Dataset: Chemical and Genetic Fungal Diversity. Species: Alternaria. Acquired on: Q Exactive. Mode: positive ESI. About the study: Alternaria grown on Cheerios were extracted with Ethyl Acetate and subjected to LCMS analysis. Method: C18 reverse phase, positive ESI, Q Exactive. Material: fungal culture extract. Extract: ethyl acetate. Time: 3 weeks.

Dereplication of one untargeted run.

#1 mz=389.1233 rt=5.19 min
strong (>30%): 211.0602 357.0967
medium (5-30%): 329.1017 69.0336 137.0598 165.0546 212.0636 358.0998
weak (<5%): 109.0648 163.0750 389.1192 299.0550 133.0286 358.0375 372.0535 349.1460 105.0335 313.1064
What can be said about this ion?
C20H20O8, seen as [M+H]+. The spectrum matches 3-O-methylfunicone, CC=Cc1occ(C(=O)c2c(OC)cc(OC)cc2C(=O)OC)c(=O)c1OC (MSI level 2). Compound class: Organic oxygen compounds / Organooxygen compounds.
Peaks: m/z 69.0336 C4H5O+; m/z 105.0335 C7H5O+ benzoyl; m/z 109.0648 C7H9O+; m/z 133.0286 C8H5O2+; m/z 137.0598 C8H9O2+; m/z 165.0546 C9H9O3+ (*c1coc(C=CC)c(OC)c1=O); m/z 211.0602 C10H11O5+; m/z 299.0550 C16H11O6+; m/z 313.1064 C18H17O5+; m/z 329.1017 C18H17O6+ (*c1cc(OC)cc(OC)c1C(=O)c1coc(C=CC)c(OC)c1=O); m/z 357.0967 C19H17O7+; m/z 389.1192 C20H21O8+ (precursor)

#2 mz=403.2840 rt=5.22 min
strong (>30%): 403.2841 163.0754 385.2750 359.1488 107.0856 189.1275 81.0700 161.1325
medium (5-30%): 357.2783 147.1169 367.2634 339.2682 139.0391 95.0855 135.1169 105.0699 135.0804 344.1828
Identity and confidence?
Ion formula C25H39O4+; adduct and structure open. Estimated probability 0.97.
Peaks: m/z 81.0700 C6H9+; m/z 95.0855 C7H11+; m/z 105.0699 C8H9+; m/z 107.0856 C8H11+; m/z 135.0804 C9H11O+; m/z 135.1169 C10H15+; m/z 139.0391 C7H7O3+; m/z 147.1169 C11H15+; m/z 161.1325 C12H17+; m/z 163.0754 C10H11O2+; m/z 189.1275 C13H17O+; m/z 339.2682 C24H35O+; m/z 357.2783 C24H37O2+; m/z 367.2634 C25H35O2+; m/z 385.2750 C25H37O3+; m/z 403.2841 C25H39O4+ (precursor)

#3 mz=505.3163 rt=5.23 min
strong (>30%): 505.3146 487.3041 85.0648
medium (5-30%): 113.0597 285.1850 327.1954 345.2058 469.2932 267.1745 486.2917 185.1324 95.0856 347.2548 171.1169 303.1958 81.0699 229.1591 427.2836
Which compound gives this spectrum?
Ion formula C29H45O7+; adduct and structure open. Estimated probability 0.99.
Peaks: m/z 81.0699 C6H9+; m/z 85.0648 C5H9O+; m/z 95.0856 C7H11+; m/z 113.0597 C6H9O2+; m/z 171.1169 C13H15+; m/z 185.1324 C14H17+; m/z 229.1591 C16H21O+; m/z 267.1745 C19H23O+; m/z 285.1850 C19H25O2+; m/z 303.1958 C19H27O3+; m/z 327.1954 C21H27O3+; m/z 345.2058 C21H29O4+; m/z 427.2836 C27H39O4+; m/z 487.3041 C29H43O6+; m/z 505.3146 C29H45O7+ (precursor)

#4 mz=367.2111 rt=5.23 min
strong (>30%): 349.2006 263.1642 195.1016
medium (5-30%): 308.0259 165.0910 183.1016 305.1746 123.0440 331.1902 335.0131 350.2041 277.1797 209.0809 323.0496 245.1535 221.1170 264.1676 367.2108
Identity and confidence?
Ion formula C20H31O6+; adduct and structure open. Estimated probability 0.97.
Peaks: m/z 123.0440 C7H7O2+; m/z 165.0910 C10H13O2+; m/z 183.1016 C10H15O3+; m/z 195.1016 C11H15O3+; m/z 209.0809 C11H13O4+; m/z 221.1170 C13H17O3+; m/z 245.1535 C16H21O2+; m/z 263.1642 C16H23O3+; m/z 277.1797 C17H25O3+; m/z 305.1746 C18H25O4+; m/z 331.1902 C20H27O4+; m/z 349.2006 C20H29O5+; m/z 367.2108 C20H31O6+ (precursor)

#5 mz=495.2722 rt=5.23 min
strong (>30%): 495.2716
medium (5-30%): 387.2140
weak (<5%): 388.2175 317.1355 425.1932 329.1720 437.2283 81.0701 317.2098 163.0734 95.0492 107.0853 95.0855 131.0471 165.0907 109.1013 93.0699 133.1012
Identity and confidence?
C28H40NaO6+; most likely C28H40O6 as [M+Na]+. No structure assigned. Estimated probability 0.96.
Peaks: m/z 81.0701 C6H9+; m/z 317.1355 C16H22NaO5+; m/z 317.2098 C18H30NaO3+; m/z 329.1720 C18H26NaO4+; m/z 387.2140 C21H32NaO5+; m/z 425.1932 C23H30NaO6+; m/z 495.2716 C28H40NaO6+ (precursor)

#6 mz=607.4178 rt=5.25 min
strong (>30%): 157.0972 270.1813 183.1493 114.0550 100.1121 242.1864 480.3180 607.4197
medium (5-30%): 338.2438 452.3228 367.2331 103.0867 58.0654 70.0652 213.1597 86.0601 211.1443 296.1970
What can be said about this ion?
C31H55N6O6+; most likely C31H54N6O6 as [M+H]+. No structure assigned. Estimated probability 0.99.
Peaks: m/z 58.0654 C3H8N+; m/z 70.0652 C4H8N+; m/z 86.0601 C4H8NO+; m/z 100.1121 C6H14N+; m/z 103.0867 C4H11N2O+; m/z 114.0550 C5H8NO2+; m/z 157.0972 C7H13N2O2+; m/z 183.1493 C10H19N2O+; m/z 211.1443 C11H19N2O2+; m/z 213.1597 C11H21N2O2+; m/z 242.1864 C12H24N3O2+; m/z 270.1813 C13H24N3O3+; m/z 296.1970 C15H26N3O3+; m/z 338.2438 C18H32N3O3+; m/z 367.2331 C18H31N4O4+; m/z 452.3228 C23H42N5O4+; m/z 480.3180 C24H42N5O5+; m/z 607.4197 C31H55N6O6+ (precursor)

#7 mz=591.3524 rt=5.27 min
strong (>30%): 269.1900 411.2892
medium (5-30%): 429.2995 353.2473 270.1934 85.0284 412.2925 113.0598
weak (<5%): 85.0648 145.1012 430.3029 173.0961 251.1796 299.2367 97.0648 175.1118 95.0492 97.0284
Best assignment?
C33H51O9+; most likely C33H50O9 as [M+H]+. No structure assigned. Class: Steroids and steroid derivatives. Estimated probability 0.98.
Peaks: m/z 85.0284 C4H5O2+; m/z 85.0648 C5H9O+; m/z 113.0598 C6H9O2+; m/z 145.1012 C11H13+; m/z 269.1900 C19H25O+; m/z 353.2473 C24H33O2+; m/z 411.2892 C27H39O3+; m/z 429.2995 C27H41O4+

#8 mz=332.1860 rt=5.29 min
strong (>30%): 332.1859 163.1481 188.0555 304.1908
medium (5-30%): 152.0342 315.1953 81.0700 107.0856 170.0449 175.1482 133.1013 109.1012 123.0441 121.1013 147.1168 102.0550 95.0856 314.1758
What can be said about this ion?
Ion formula C19H26NO4+; adduct and structure open. Estimated probability 0.99.
Peaks: m/z 81.0700 C6H9+; m/z 95.0856 C7H11+; m/z 102.0550 C4H8NO2+; m/z 107.0856 C8H11+; m/z 109.1012 C8H13+; m/z 121.1013 C9H13+; m/z 123.0441 C7H7O2+; m/z 133.1013 C10H13+; m/z 147.1168 C11H15+; m/z 152.0342 C7H6NO3+; m/z 163.1481 C12H19+; m/z 170.0449 C7H8NO4+; m/z 175.1482 C13H19+; m/z 304.1908 C18H26NO3+; m/z 314.1758 C19H24NO3+; m/z 332.1859 C19H26NO4+ (precursor)

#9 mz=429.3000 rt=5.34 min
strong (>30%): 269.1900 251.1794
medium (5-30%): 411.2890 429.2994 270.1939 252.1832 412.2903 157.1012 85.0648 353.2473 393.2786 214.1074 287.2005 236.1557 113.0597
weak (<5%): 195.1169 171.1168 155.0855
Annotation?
Ion formula C27H41O4+; adduct and structure open. Estimated probability 0.99.
Peaks: m/z 85.0648 C5H9O+; m/z 113.0597 C6H9O2+; m/z 157.1012 C12H13+; m/z 171.1168 C13H15+; m/z 195.1169 C15H15+; m/z 251.1794 C19H23+; m/z 269.1900 C19H25O+; m/z 287.2005 C19H27O2+; m/z 353.2473 C24H33O2+; m/z 393.2786 C27H37O2+; m/z 411.2890 C27H39O3+; m/z 429.2994 C27H41O4+ (precursor)

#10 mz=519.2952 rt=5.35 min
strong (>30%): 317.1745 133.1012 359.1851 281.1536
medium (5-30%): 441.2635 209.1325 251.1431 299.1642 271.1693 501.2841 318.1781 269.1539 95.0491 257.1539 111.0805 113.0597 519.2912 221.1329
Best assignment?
Ion formula C29H43O8+; adduct and structure open. Class: Steroids and steroid derivatives. Estimated probability 0.99.
Peaks: m/z 95.0491 C6H7O+; m/z 111.0805 C7H11O+; m/z 113.0597 C6H9O2+; m/z 133.1012 C10H13+; m/z 209.1325 C16H17+; m/z 221.1329 C17H17+; m/z 251.1431 C18H19O+; m/z 257.1539 C17H21O2+; m/z 269.1539 C18H21O2+; m/z 271.1693 C18H23O2+; m/z 281.1536 C19H21O2+; m/z 299.1642 C19H23O3+; m/z 317.1745 C19H25O4+; m/z 359.1851 C21H27O5+; m/z 441.2635 C27H37O5+; m/z 501.2841 C29H41O7+; m/z 519.2912 C29H43O8+ (precursor)

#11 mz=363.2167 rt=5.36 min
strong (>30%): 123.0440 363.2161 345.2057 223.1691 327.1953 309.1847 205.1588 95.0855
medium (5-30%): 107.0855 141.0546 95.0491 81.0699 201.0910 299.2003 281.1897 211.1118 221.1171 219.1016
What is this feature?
Ion formula C21H31O5+; adduct and structure open. Class: Prenol lipids. Estimated probability 1.00.
Peaks: m/z 81.0699 C6H9+; m/z 95.0491 C6H7O+; m/z 95.0855 C7H11+; m/z 107.0855 C8H11+; m/z 123.0440 C7H7O2+; m/z 141.0546 C7H9O3+; m/z 201.0910 C13H13O2+; m/z 205.1588 C14H21O+; m/z 219.1016 C13H15O3+; m/z 221.1171 C13H17O3+; m/z 223.1691 C14H23O2+; m/z 281.1897 C20H25O+; m/z 299.2003 C20H27O2+; m/z 309.1847 C21H25O2+; m/z 327.1953 C21H27O3+; m/z 345.2057 C21H29O4+; m/z 363.2161 C21H31O5+ (precursor)

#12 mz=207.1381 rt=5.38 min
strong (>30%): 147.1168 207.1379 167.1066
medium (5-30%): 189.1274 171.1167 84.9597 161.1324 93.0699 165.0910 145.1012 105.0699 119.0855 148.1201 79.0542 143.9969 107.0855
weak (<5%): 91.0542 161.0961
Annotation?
Ion formula C13H19O2+; adduct and structure open. Estimated probability 1.00.
Peaks: m/z 79.0542 C6H7+; m/z 91.0542 C7H7+; m/z 93.0699 C7H9+; m/z 105.0699 C8H9+; m/z 107.0855 C8H11+; m/z 119.0855 C9H11+; m/z 145.1012 C11H13+; m/z 147.1168 C11H15+; m/z 161.0961 C11H13O+; m/z 161.1324 C12H17+; m/z 165.0910 C10H13O2+; m/z 167.1066 C10H15O2+; m/z 171.1167 C13H15+; m/z 189.1274 C13H17O+; m/z 207.1379 C13H19O2+ (precursor)
